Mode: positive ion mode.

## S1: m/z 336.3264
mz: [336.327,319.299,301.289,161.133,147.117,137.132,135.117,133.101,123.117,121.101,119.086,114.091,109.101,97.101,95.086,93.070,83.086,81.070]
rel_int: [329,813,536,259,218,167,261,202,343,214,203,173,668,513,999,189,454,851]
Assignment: C22H42NO+; most likely C22H41NO as [M+H]+. No structure assigned. RT = 332 s.
Fragment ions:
  81.070 = C6H9+
  83.086 = C6H11+
  93.070 = C7H9+
  95.086 = C7H11+
  97.101 = C7H13+
  109.101 = C8H13+
  114.091 = C6H12NO+
  119.086 = C9H11+
  121.101 = C9H13+
  123.117 = C9H15+
  133.101 = C10H13+
  135.117 = C10H15+
  137.132 = C10H17+
  147.117 = C11H15+
  161.133 = C12H17+
  301.289 = C22H37+ (H2O + NH3 lost)
  319.299 = C22H39O+ (NH3 lost)
  336.327 = C22H42NO+ precursor

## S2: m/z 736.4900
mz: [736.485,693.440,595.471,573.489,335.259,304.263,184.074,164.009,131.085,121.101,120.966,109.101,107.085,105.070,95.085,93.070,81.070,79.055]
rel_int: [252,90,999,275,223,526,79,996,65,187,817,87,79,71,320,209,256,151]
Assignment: Ion formula C39H72NNaO8P+; adduct and structure open. Class: Glycerophospholipids. RT = 316 s.
Fragment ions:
  79.055 = C6H7+
  81.070 = C6H9+
  93.070 = C7H9+
  95.085 = C7H11+
  105.070 = C8H9+
  107.085 = C8H11+
  109.101 = C8H13+
  121.101 = C9H13+
  131.085 = C10H11+
  164.009 = C2H8NNaO4P+
  304.263 = C20H34NO+
  335.259 = C21H35O3+
  573.489 = C37H65O4+
  736.485 = C39H72NNaO8P+ precursor

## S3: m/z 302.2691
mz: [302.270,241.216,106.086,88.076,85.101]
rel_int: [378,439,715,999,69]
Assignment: C17H36NO3+; most likely C17H35NO3 as [M+H]+. No structure assigned. Class: Fatty Acyls. RT = 297 s.
Chance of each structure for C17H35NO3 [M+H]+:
  N,N-bis(2-hydroxyethyl)tridecanamide, CCCCCCCCCCCCC(=O)N(CCO)CCO 0.48
  2-(2-hydroxyethylamino)ethyl tridecanoate, CCCCCCCCCCCCC(=O)OCCNCCO 0.06
  other 0.46
Fragment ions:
  85.101 = C6H13+
  88.076 = C4H10NO+
  106.086 = C4H12NO2+
  241.216 = C15H29O2+ (C2H7NO lost)
  302.270 = C17H36NO3+ precursor

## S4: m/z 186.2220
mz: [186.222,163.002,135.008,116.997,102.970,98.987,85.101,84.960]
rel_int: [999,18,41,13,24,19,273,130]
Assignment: Ion formula C12H28N+; adduct and structure open. RT = 271 s.
Fragment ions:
  85.101 = C6H13+
  186.222 = C12H28N+ precursor

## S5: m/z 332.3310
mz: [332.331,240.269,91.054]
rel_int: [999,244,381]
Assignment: Benzyl-dimethyl-tetradecylammonium, CCCCCCCCCCCCCC[N+](C)(C)Cc1ccccc1 or a close isomer (C23H42N, [M]+). RT = 337 s.
Chance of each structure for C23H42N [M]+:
  Benzyl-dimethyl-tetradecylammonium, CCCCCCCCCCCCCC[N+](C)(C)Cc1ccccc1 0.49
  other 0.51
Fragment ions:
  91.054 = C7H7+
  240.269 = C16H34N+ (C7H8 lost)
  332.331 = C23H42N+ precursor

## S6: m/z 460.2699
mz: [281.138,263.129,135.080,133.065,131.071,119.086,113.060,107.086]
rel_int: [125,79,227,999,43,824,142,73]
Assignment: Tentative composition C26H38NO6+. RT = 299 s.
Fragment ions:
  107.086 = C8H11+
  113.060 = C6H9O2+
  119.086 = C9H11+
  131.071 = C6H11O3+
  133.065 = C9H9O+
  135.080 = C9H11O+
  263.129 = C15H19O4+
  281.138 = C15H21O5+

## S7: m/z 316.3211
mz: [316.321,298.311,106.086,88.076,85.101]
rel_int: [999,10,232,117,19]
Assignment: Ion formula C19H42NO2+; adduct and structure open. RT = 307 s.
Fragment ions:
  85.101 = C6H13+
  298.311 = C19H40NO+ (H2O lost)
  316.321 = C19H42NO2+ precursor

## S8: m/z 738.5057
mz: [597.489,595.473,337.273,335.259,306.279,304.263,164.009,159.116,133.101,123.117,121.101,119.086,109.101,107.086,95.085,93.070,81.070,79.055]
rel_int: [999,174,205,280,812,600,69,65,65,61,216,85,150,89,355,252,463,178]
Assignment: Ion formula C41H73NO8P+; adduct and structure open. RT = 333 s.
Fragment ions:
  79.055 = C6H7+
  81.070 = C6H9+
  93.070 = C7H9+
  95.085 = C7H11+
  107.086 = C8H11+
  109.101 = C8H13+
  119.086 = C9H11+
  121.101 = C9H13+
  123.117 = C9H15+
  133.101 = C10H13+
  159.116 = C12H15+
  304.263 = C20H34NO+
  306.279 = C20H36NO+
  335.259 = C21H35O3+
  337.273 = C21H37O3+
  595.473 = C39H63O4+
  597.489 = C39H65O4+

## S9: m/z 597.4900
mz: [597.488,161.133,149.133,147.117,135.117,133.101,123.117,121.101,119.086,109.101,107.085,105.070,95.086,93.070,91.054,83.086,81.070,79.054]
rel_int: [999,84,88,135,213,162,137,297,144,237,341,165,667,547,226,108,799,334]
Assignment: Ion formula C39H65O4+; adduct and structure open. RT = 336 s.
Fragment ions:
  79.054 = C6H7+
  81.070 = C6H9+
  83.086 = C6H11+
  91.054 = C7H7+
  93.070 = C7H9+
  95.086 = C7H11+
  105.070 = C8H9+
  107.085 = C8H11+
  109.101 = C8H13+
  119.086 = C9H11+
  121.101 = C9H13+
  123.117 = C9H15+
  133.101 = C10H13+
  135.117 = C10H15+
  147.117 = C11H15+
  149.133 = C11H17+
  161.133 = C12H17+
  597.488 = C39H65O4+ precursor

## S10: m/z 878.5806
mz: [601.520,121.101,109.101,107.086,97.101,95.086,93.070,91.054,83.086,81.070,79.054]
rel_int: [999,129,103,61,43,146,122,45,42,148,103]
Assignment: C45H85NO13P+; most likely C45H81O13P as [M+NH4]+. No structure assigned. Class: Glycerophospholipids. RT = 316 s.
Fragment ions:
  79.054 = C6H7+
  81.070 = C6H9+
  83.086 = C6H11+
  91.054 = C7H7+
  93.070 = C7H9+
  95.086 = C7H11+
  97.101 = C7H13+
  107.086 = C8H11+
  109.101 = C8H13+
  121.101 = C9H13+
  601.520 = C39H69O4+

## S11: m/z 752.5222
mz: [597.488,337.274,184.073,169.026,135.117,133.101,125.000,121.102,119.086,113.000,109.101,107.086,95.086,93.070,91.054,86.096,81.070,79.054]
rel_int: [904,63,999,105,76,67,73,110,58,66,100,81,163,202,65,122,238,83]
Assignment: [M+H]+ of PC 34:5, C42H74NO8P (rule-based lipid annotation). Sum composition; the individual chains are not resolved. RT = 337 s.
Fragment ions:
  79.054 = C6H7+
  81.070 = C6H9+
  86.096 = C5H12N+
  91.054 = C7H7+
  93.070 = C7H9+
  95.086 = C7H11+
  107.086 = C8H11+
  109.101 = C8H13+
  113.000 = CH6O4P+
  119.086 = C9H11+
  121.102 = C9H13+
  125.000 = C2H6O4P+
  133.101 = C10H13+
  135.117 = C10H15+
  169.026 = C4H10O5P+
  184.073 = C5H15NO4P+
  337.274 = C21H37O3+
  597.488 = C39H65O4+

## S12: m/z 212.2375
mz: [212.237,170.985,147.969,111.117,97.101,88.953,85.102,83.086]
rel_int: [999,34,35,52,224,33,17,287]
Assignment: Ion formula C14H30N+; adduct and structure open. RT = 286 s.
Fragment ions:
  83.086 = C6H11+
  85.102 = C6H13+
  97.101 = C7H13+
  111.117 = C8H15+
  212.237 = C14H30N+ precursor

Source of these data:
Source: Cucumis melo
Instrument: Q Exactive
Treatment: Pseudomonas 1606 plus Bacillus FZB42
Material: root, end section
Time: 5 days
Data set: bacterized roots
Accession: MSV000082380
